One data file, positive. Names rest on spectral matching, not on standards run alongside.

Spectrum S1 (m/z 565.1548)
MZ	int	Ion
295.060	92	C17H11O5+
307.060	90	C18H11O5+
325.070	282	C18H13O6+
337.070	169
349.070	250
355.080	110	C19H15O7+
361.071	86
373.069	51
379.081	625
391.081	528
397.091	128	C21H17O8+
403.083	86
409.091	999
409.146	47
421.092	80	C23H17O8+
427.102	914	C22H19O9+
433.092	152	C24H17O8+
445.089	132
451.099	64
457.109	139
463.100	125
475.107	125	C19H23O14+ loss of C7H6
481.113	321	C25H21O10+ loss of CH8O4
493.111	167
499.123	242	C25H23O11+ loss of CH6O3
511.123	546	C26H23O11+ loss of 3 H2O
529.133	239	C26H25O12+ loss of 2 H2O
547.144	99
Level 2: Isoschaftoside | C26H28O14 | [M+H]+ | c1(O)c(C2OCC(O)C(O)C2O)c(O)c(C2OC(CO)C(O)C(O)C2O)c2oc(-c3ccc(O)cc3)cc(=O)c12 The isomer Schaftoside (O=c1cc(-c2ccc(O)cc2)oc2c(C3OCC(O)C(O)C3O)c(O)c(C3OC(CO)C(O)C(O)C3O)c(O)c12) fits about as well. (Phenylpropanoids and polyketides > Flavonoids). Eluted at 4.0 min.

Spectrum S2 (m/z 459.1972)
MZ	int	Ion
57.034	54	C3H5O+
71.050	517	C4H7O+
75.045	56	C3H7O2+
83.050	70	C5H7O+
85.029	999	C4H5O2+
111.044	101	C6H7O2+
127.039	62	C6H7O3+
129.055	763	C6H9O3+
145.050	80	C6H9O4+
147.065	295	C6H11O4+
158.061	37
164.091	92	C6H14NO4+
280.118	126	C14H18NO5+
Likely formula C20H27NO10 ([M+NH4]+, ion C20H31N2O10+). Likely class: Organooxygen compounds. Estimated probability 1.00. Eluted at 4.1 min.
Ranked candidates for C20H27NO10 [M+NH4]+: 9% CC1OC(OC2C(OC(C#N)c3ccccc3)OC(CO)C(O)C2O)C(O)C(O)C1O (in silico); 8% Mandelonitrile rutinoside, CC1OC(OCC2OC(OC(C#N)c3ccccc3)C(O)C(O)C2O)C(O)C(O)C1O; 4% CC1OC(OCC2OC(Oc3ccc(CC#N)cc3)C(O)C(O)C2O)C(O)C(O)C1O (in silico); 79% none of these

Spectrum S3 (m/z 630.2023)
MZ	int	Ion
71.050	80	C4H7O+
85.029	111	C4H5O2+
121.028	629	C7H5O2+
124.898	61
129.055	172	C6H9O3+
139.039	971	C7H7O3+
167.034	999	C8H7O4+
177.055	61	C10H9O3+
209.081	315	C11H13O4+
273.230	65
277.073	65
363.373	65
432.244	61
Likely formula C27H32O16 ([M+NH4]+, ion C27H36NO16+). Estimated probability 0.98. Eluted at 4.2 min.
Ranked candidates for C27H32O16 [M+NH4]+: 10% CC1OC(OCC2OC(OC3=C(c4cc(O)c(O)c(O)c4)OC4C=C(O)C=C(O)C4=C3)C(O)C(O)C2O)C(O)C(O)C1O; 7% CC1OC(OCC2OC(OC3=C(c4ccc(O)c(O)c4)Oc4cc(O)cc(O)c4C3O)C(O)C(O)C2O)C(O)C(O)C1O; 83% none of these

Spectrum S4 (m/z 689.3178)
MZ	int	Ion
76.998	41
98.131	51
129.138	62	C7H17N2+
162.157	54
163.039	172	C9H7O3+
171.180	51
189.068	47
206.789	49
219.112	54	C12H15N2O2+
220.097	716	C12H14NO3+
260.814	51
291.170	999	C16H23N2O3+
301.682	42
303.119	51	C12H19N2O7+
311.165	44	C20H23O3+
372.346	47
509.272	70
527.287	589	C28H39N4O6+
689.318	952	precursor
Likely formula C37H44N4O9 ([M+H]+, ion C37H45N4O9+). Likely class: Cinnamic acids and derivatives. Estimated probability 0.96. Eluted at 4.2 min.
Ranked candidates for C37H44N4O9 [M+H]+: 16% NCCCN(CCCCN(CCCNC(=O)C=Cc1ccc(O)c(O)c1)C(=O)C=Cc1ccc(O)c(O)c1)C(=O)C=Cc1ccc(O)c(O)c1; 15% O=C(C=Cc1ccc(O)c(O)c1)NCCCNCCCCN(CCCNC(=O)C=Cc1ccc(O)c(O)c1)C(=O)C=Cc1ccc(O)c(O)c1 (in silico); 7% NCCCNCCCCNCCC(C(=O)C=Cc1ccc(O)c(O)c1)N(C(=O)C=Cc1ccc(O)c(O)c1)C(=O)C=Cc1ccc(O)c(O)c1; 62% none of these

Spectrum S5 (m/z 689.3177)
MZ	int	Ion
129.139	83	C7H17N2+
163.039	111	C9H7O3+
219.113	57	C12H15N2O2+
220.096	708	C12H14NO3+
291.170	999	C16H23N2O3+
509.275	108
527.286	649	C28H39N4O6+
689.316	988	precursor
Likely formula C37H44N4O9 ([M+H]+, ion C37H45N4O9+). Likely class: Cinnamic acids and derivatives. Estimated probability 0.98. Eluted at 4.2 min.
Ranked candidates for C37H44N4O9 [M+H]+: 16% NCCCN(CCCCN(CCCNC(=O)C=Cc1ccc(O)c(O)c1)C(=O)C=Cc1ccc(O)c(O)c1)C(=O)C=Cc1ccc(O)c(O)c1; 15% O=C(C=Cc1ccc(O)c(O)c1)NCCCNCCCCN(CCCNC(=O)C=Cc1ccc(O)c(O)c1)C(=O)C=Cc1ccc(O)c(O)c1 (in silico); 7% NCCCNCCCCNCCC(C(=O)C=Cc1ccc(O)c(O)c1)N(C(=O)C=Cc1ccc(O)c(O)c1)C(=O)C=Cc1ccc(O)c(O)c1; 62% none of these

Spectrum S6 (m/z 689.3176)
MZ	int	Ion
129.139	74	C7H17N2+
163.039	118	C9H7O3+
219.113	54	C12H15N2O2+
220.097	589	C12H14NO3+
291.170	999	C16H23N2O3+
365.255	61	C19H33N4O3+
453.201	41	C25H29N2O6+
509.273	89
527.285	622	C28H39N4O6+
689.317	932	precursor
Likely formula C37H44N4O9 ([M+H]+, ion C37H45N4O9+). Likely class: Cinnamic acids and derivatives. Estimated probability 0.98. Eluted at 4.3 min.
Ranked candidates for C37H44N4O9 [M+H]+: 16% NCCCN(CCCCN(CCCNC(=O)C=Cc1ccc(O)c(O)c1)C(=O)C=Cc1ccc(O)c(O)c1)C(=O)C=Cc1ccc(O)c(O)c1; 15% O=C(C=Cc1ccc(O)c(O)c1)NCCCNCCCCN(CCCNC(=O)C=Cc1ccc(O)c(O)c1)C(=O)C=Cc1ccc(O)c(O)c1 (in silico); 7% NCCCNCCCCNCCC(C(=O)C=Cc1ccc(O)c(O)c1)N(C(=O)C=Cc1ccc(O)c(O)c1)C(=O)C=Cc1ccc(O)c(O)c1; 62% none of these

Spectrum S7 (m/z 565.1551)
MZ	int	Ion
248.253	32
283.060	94	C16H11O5+
295.059	33
313.070	571	C17H13O6+
323.089	36
337.071	99	C19H13O6+
337.391	47
367.083	134
379.081	118
397.090	255
409.091	41
415.102	518	C21H19O9+
433.112	999	C21H21O10+
445.113	72	C22H21O10+
530.485	38
565.155	499	precursor
Likely formula C26H28O14 ([M+H]+, ion C26H29O14+). Estimated probability 1.00. Eluted at 4.3 min.
Ranked candidates for C26H28O14 [M+H]+: 34% O=c1cc(-c2ccc(O)cc2)oc2c(C3OC(CO)C(O)C(O)C3OC3OCC(O)C(O)C3O)c(O)cc(O)c12; 13% Isovitexin 2''-O-arabinoside, O=c1cc(-c2ccc(O)cc2)oc2cc(O)c(C3OC(CO)C(O)C(O)C3OC3OCC(O)C(O)C3O)c(O)c12; 53% none of these

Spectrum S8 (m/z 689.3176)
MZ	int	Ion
129.139	42	C7H17N2+
163.039	149	C9H7O3+
219.113	54	C12H15N2O2+
220.096	551	C12H14NO3+
291.170	999	C16H23N2O3+
365.257	43
453.203	38
509.275	87
527.285	636	C28H39N4O6+
689.318	819	precursor
Likely formula C37H44N4O9 ([M+H]+, ion C37H45N4O9+). Likely class: Cinnamic acids and derivatives. Estimated probability 0.98. Eluted at 4.3 min.
Ranked candidates for C37H44N4O9 [M+H]+: 16% NCCCN(CCCCN(CCCNC(=O)C=Cc1ccc(O)c(O)c1)C(=O)C=Cc1ccc(O)c(O)c1)C(=O)C=Cc1ccc(O)c(O)c1; 15% O=C(C=Cc1ccc(O)c(O)c1)NCCCNCCCCN(CCCNC(=O)C=Cc1ccc(O)c(O)c1)C(=O)C=Cc1ccc(O)c(O)c1 (in silico); 7% NCCCNCCCCNCCC(C(=O)C=Cc1ccc(O)c(O)c1)N(C(=O)C=Cc1ccc(O)c(O)c1)C(=O)C=Cc1ccc(O)c(O)c1; 62% none of these

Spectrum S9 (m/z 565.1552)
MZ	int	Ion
66.890	31
283.061	59	C16H11O5+
313.070	531
337.072	61
367.080	109
397.092	200	C21H17O8+
415.102	500	C21H19O9+
433.112	999	C21H21O10+
565.156	432	precursor
Likely formula C26H28O14 ([M+H]+, ion C26H29O14+). Estimated probability 1.00. Eluted at 4.3 min.
Ranked candidates for C26H28O14 [M+H]+: 34% O=c1cc(-c2ccc(O)cc2)oc2c(C3OC(CO)C(O)C(O)C3OC3OCC(O)C(O)C3O)c(O)cc(O)c12; 13% Isovitexin 2''-O-arabinoside, O=c1cc(-c2ccc(O)cc2)oc2cc(O)c(C3OC(CO)C(O)C(O)C3OC3OCC(O)C(O)C3O)c(O)c12; 53% none of these

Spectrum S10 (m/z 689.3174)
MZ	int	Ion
129.139	59	C7H17N2+
163.039	124	C9H7O3+
219.113	75	C12H15N2O2+
220.096	621	C12H14NO3+
291.170	999	C16H23N2O3+
365.255	48	C19H33N4O3+
453.201	43	C25H29N2O6+
509.275	88
527.286	627	C28H39N4O6+
689.317	902	precursor
Likely formula C37H44N4O9 ([M+H]+, ion C37H45N4O9+). Likely class: Cinnamic acids and derivatives. Estimated probability 0.98. Eluted at 4.3 min.
Ranked candidates for C37H44N4O9 [M+H]+: 16% NCCCN(CCCCN(CCCNC(=O)C=Cc1ccc(O)c(O)c1)C(=O)C=Cc1ccc(O)c(O)c1)C(=O)C=Cc1ccc(O)c(O)c1; 15% O=C(C=Cc1ccc(O)c(O)c1)NCCCNCCCCN(CCCNC(=O)C=Cc1ccc(O)c(O)c1)C(=O)C=Cc1ccc(O)c(O)c1 (in silico); 7% NCCCNCCCCNCCC(C(=O)C=Cc1ccc(O)c(O)c1)N(C(=O)C=Cc1ccc(O)c(O)c1)C(=O)C=Cc1ccc(O)c(O)c1; 62% none of these

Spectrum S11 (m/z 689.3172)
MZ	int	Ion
129.139	55	C7H17N2+
163.039	93	C9H7O3+
219.113	71	C12H15N2O2+
220.097	628	C12H14NO3+
291.170	999	C16H23N2O3+
365.253	51
509.277	109	C28H37N4O5+
527.286	572	C28H39N4O6+
689.317	897	precursor
Likely formula C37H44N4O9 ([M+H]+, ion C37H45N4O9+). Likely class: Cinnamic acids and derivatives. Estimated probability 0.98. Eluted at 4.3 min.
Ranked candidates for C37H44N4O9 [M+H]+: 16% NCCCN(CCCCN(CCCNC(=O)C=Cc1ccc(O)c(O)c1)C(=O)C=Cc1ccc(O)c(O)c1)C(=O)C=Cc1ccc(O)c(O)c1; 15% O=C(C=Cc1ccc(O)c(O)c1)NCCCNCCCCN(CCCNC(=O)C=Cc1ccc(O)c(O)c1)C(=O)C=Cc1ccc(O)c(O)c1 (in silico); 7% NCCCNCCCCNCCC(C(=O)C=Cc1ccc(O)c(O)c1)N(C(=O)C=Cc1ccc(O)c(O)c1)C(=O)C=Cc1ccc(O)c(O)c1; 62% none of these

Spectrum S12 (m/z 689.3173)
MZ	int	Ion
129.139	54	C7H17N2+
163.039	114	C9H7O3+
219.112	79	C12H15N2O2+
220.097	594	C12H14NO3+
291.170	999	C16H23N2O3+
365.254	51
453.202	42	C25H29N2O6+
509.275	100
527.286	595	C28H39N4O6+
689.317	855	precursor
Likely formula C37H44N4O9 ([M+H]+, ion C37H45N4O9+). Likely class: Cinnamic acids and derivatives. Estimated probability 0.98. Eluted at 4.3 min.
Ranked candidates for C37H44N4O9 [M+H]+: 16% NCCCN(CCCCN(CCCNC(=O)C=Cc1ccc(O)c(O)c1)C(=O)C=Cc1ccc(O)c(O)c1)C(=O)C=Cc1ccc(O)c(O)c1; 15% O=C(C=Cc1ccc(O)c(O)c1)NCCCNCCCCN(CCCNC(=O)C=Cc1ccc(O)c(O)c1)C(=O)C=Cc1ccc(O)c(O)c1 (in silico); 7% NCCCNCCCCNCCC(C(=O)C=Cc1ccc(O)c(O)c1)N(C(=O)C=Cc1ccc(O)c(O)c1)C(=O)C=Cc1ccc(O)c(O)c1; 62% none of these

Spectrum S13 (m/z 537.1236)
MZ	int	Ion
107.050	64	C7H7O+
127.039	244	C6H7O3+
133.039	75
153.018	955	C7H5O4+
153.862	69
167.034	77	C8H7O4+
171.028	145	C7H7O5+
195.028	103
243.065	403	C14H11O4+
271.059	458
289.070	999	C15H13O6+
321.195	63
375.104	101
Likely formula C24H24O14 ([M+H]+, ion C24H25O14+). Likely class: Flavonoids. Estimated probability 0.98. Eluted at 4.3 min.
Ranked candidates for C24H24O14 [M+H]+: 6% O=C(O)CC(=O)OCC1OC(Oc2cc(O)c3c(c2)OC(c2ccc(O)cc2)C(O)C3=O)C(O)C(O)C1O (in silico); 5% O=C(O)CC(=O)OCC1OC(OC2C(=O)c3c(O)cc(O)cc3OC2c2ccc(O)cc2)C(O)C(O)C1O (in silico); 89% none of these

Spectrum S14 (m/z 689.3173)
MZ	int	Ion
129.139	47	C7H17N2+
163.039	112	C9H7O3+
219.113	68	C12H15N2O2+
220.097	557	C12H14NO3+
291.170	999	C16H23N2O3+
365.255	39
453.205	41
509.276	92
527.286	606	C28H39N4O6+
689.318	885	precursor
Likely formula C37H44N4O9 ([M+H]+, ion C37H45N4O9+). Likely class: Cinnamic acids and derivatives. Estimated probability 0.98. Eluted at 4.4 min.
Ranked candidates for C37H44N4O9 [M+H]+: 16% NCCCN(CCCCN(CCCNC(=O)C=Cc1ccc(O)c(O)c1)C(=O)C=Cc1ccc(O)c(O)c1)C(=O)C=Cc1ccc(O)c(O)c1; 15% O=C(C=Cc1ccc(O)c(O)c1)NCCCNCCCCN(CCCNC(=O)C=Cc1ccc(O)c(O)c1)C(=O)C=Cc1ccc(O)c(O)c1 (in silico); 7% NCCCNCCCCNCCC(C(=O)C=Cc1ccc(O)c(O)c1)N(C(=O)C=Cc1ccc(O)c(O)c1)C(=O)C=Cc1ccc(O)c(O)c1; 62% none of these

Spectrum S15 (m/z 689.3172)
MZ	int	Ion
129.138	49	C7H17N2+
163.039	114	C9H7O3+
219.112	61
220.097	600	C12H14NO3+
291.170	999	C16H23N2O3+
365.254	55
453.202	41	C25H29N2O6+
509.275	85
527.286	568	C28H39N4O6+
689.317	879	precursor
Likely formula C37H44N4O9 ([M+H]+, ion C37H45N4O9+). Likely class: Cinnamic acids and derivatives. Estimated probability 0.98. Eluted at 4.4 min.
Ranked candidates for C37H44N4O9 [M+H]+: 16% NCCCN(CCCCN(CCCNC(=O)C=Cc1ccc(O)c(O)c1)C(=O)C=Cc1ccc(O)c(O)c1)C(=O)C=Cc1ccc(O)c(O)c1; 15% O=C(C=Cc1ccc(O)c(O)c1)NCCCNCCCCN(CCCNC(=O)C=Cc1ccc(O)c(O)c1)C(=O)C=Cc1ccc(O)c(O)c1 (in silico); 7% NCCCNCCCCNCCC(C(=O)C=Cc1ccc(O)c(O)c1)N(C(=O)C=Cc1ccc(O)c(O)c1)C(=O)C=Cc1ccc(O)c(O)c1; 62% none of these

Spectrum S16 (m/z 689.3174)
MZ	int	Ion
129.138	56	C7H17N2+
163.039	102	C9H7O3+
219.113	67	C12H15N2O2+
220.096	619	C12H14NO3+
291.170	992	C16H23N2O3+
365.254	53
453.201	49	C25H29N2O6+
509.273	109
527.286	623	C28H39N4O6+
689.317	999	precursor
Likely formula C37H44N4O9 ([M+H]+, ion C37H45N4O9+). Likely class: Cinnamic acids and derivatives. Estimated probability 0.98. Eluted at 4.4 min.
Ranked candidates for C37H44N4O9 [M+H]+: 16% NCCCN(CCCCN(CCCNC(=O)C=Cc1ccc(O)c(O)c1)C(=O)C=Cc1ccc(O)c(O)c1)C(=O)C=Cc1ccc(O)c(O)c1; 15% O=C(C=Cc1ccc(O)c(O)c1)NCCCNCCCCN(CCCNC(=O)C=Cc1ccc(O)c(O)c1)C(=O)C=Cc1ccc(O)c(O)c1 (in silico); 7% NCCCNCCCCNCCC(C(=O)C=Cc1ccc(O)c(O)c1)N(C(=O)C=Cc1ccc(O)c(O)c1)C(=O)C=Cc1ccc(O)c(O)c1; 62% none of these

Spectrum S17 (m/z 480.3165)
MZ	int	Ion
85.029	72	C4H5O2+
97.029	33
102.055	52	C4H8NO2+
127.039	40	C6H7O3+
222.221	31
240.232	41	C15H30NO+
264.232	72
282.242	199	C17H32NO2+
300.253	390	C17H34NO3+
318.263	999	C17H36NO4+
360.274	48	C19H38NO5+
462.304	49
480.316	614	precursor
Likely formula C23H45NO9 ([M+H]+, ion C23H46NO9+). Likely class: Fatty Acyls. Estimated probability 0.88. Eluted at 4.4 min.

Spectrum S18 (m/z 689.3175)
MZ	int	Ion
129.139	57	C7H17N2+
163.039	119	C9H7O3+
219.113	84	C12H15N2O2+
220.097	572	C12H14NO3+
291.170	999	C16H23N2O3+
365.253	41
453.203	34
509.278	76
527.286	578	C28H39N4O6+
689.317	897	precursor
Likely formula C37H44N4O9 ([M+H]+, ion C37H45N4O9+). Likely class: Cinnamic acids and derivatives. Estimated probability 0.98. Eluted at 4.4 min.
Ranked candidates for C37H44N4O9 [M+H]+: 16% NCCCN(CCCCN(CCCNC(=O)C=Cc1ccc(O)c(O)c1)C(=O)C=Cc1ccc(O)c(O)c1)C(=O)C=Cc1ccc(O)c(O)c1; 15% O=C(C=Cc1ccc(O)c(O)c1)NCCCNCCCCN(CCCNC(=O)C=Cc1ccc(O)c(O)c1)C(=O)C=Cc1ccc(O)c(O)c1 (in silico); 7% NCCCNCCCCNCCC(C(=O)C=Cc1ccc(O)c(O)c1)N(C(=O)C=Cc1ccc(O)c(O)c1)C(=O)C=Cc1ccc(O)c(O)c1; 62% none of these

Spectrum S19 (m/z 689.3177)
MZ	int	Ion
129.139	44	C7H17N2+
163.039	129	C9H7O3+
219.112	51
220.097	612	C12H14NO3+
291.170	999	C16H23N2O3+
365.255	48	C19H33N4O3+
453.201	53	C25H29N2O6+
509.279	104	C33H37N2O3+
527.286	627	C28H39N4O6+
689.317	867	precursor
Likely formula C37H44N4O9 ([M+H]+, ion C37H45N4O9+). Likely class: Cinnamic acids and derivatives. Estimated probability 0.98. Eluted at 4.4 min.
Ranked candidates for C37H44N4O9 [M+H]+: 16% NCCCN(CCCCN(CCCNC(=O)C=Cc1ccc(O)c(O)c1)C(=O)C=Cc1ccc(O)c(O)c1)C(=O)C=Cc1ccc(O)c(O)c1; 15% O=C(C=Cc1ccc(O)c(O)c1)NCCCNCCCCN(CCCNC(=O)C=Cc1ccc(O)c(O)c1)C(=O)C=Cc1ccc(O)c(O)c1 (in silico); 7% NCCCNCCCCNCCC(C(=O)C=Cc1ccc(O)c(O)c1)N(C(=O)C=Cc1ccc(O)c(O)c1)C(=O)C=Cc1ccc(O)c(O)c1; 62% none of these

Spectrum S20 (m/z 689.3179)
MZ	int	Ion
129.139	48	C7H17N2+
163.039	104	C9H7O3+
219.113	76	C12H15N2O2+
220.096	588	C12H14NO3+
291.170	999	C16H23N2O3+
365.254	52
453.200	30
509.276	98
527.286	692	C28H39N4O6+
689.317	835	precursor
Likely formula C37H44N4O9 ([M+H]+, ion C37H45N4O9+). Likely class: Cinnamic acids and derivatives. Estimated probability 0.98. Eluted at 4.4 min.
Ranked candidates for C37H44N4O9 [M+H]+: 16% NCCCN(CCCCN(CCCNC(=O)C=Cc1ccc(O)c(O)c1)C(=O)C=Cc1ccc(O)c(O)c1)C(=O)C=Cc1ccc(O)c(O)c1; 15% O=C(C=Cc1ccc(O)c(O)c1)NCCCNCCCCN(CCCNC(=O)C=Cc1ccc(O)c(O)c1)C(=O)C=Cc1ccc(O)c(O)c1 (in silico); 7% NCCCNCCCCNCCC(C(=O)C=Cc1ccc(O)c(O)c1)N(C(=O)C=Cc1ccc(O)c(O)c1)C(=O)C=Cc1ccc(O)c(O)c1; 62% none of these

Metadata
Organism: Ruscus aculeatus
Acquired on: Orbitrap Fusion
Study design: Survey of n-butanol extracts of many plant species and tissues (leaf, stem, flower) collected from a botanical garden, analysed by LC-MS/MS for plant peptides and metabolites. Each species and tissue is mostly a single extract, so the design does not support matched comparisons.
Material: flower
Setting: botanical garden, adult live plants
Study: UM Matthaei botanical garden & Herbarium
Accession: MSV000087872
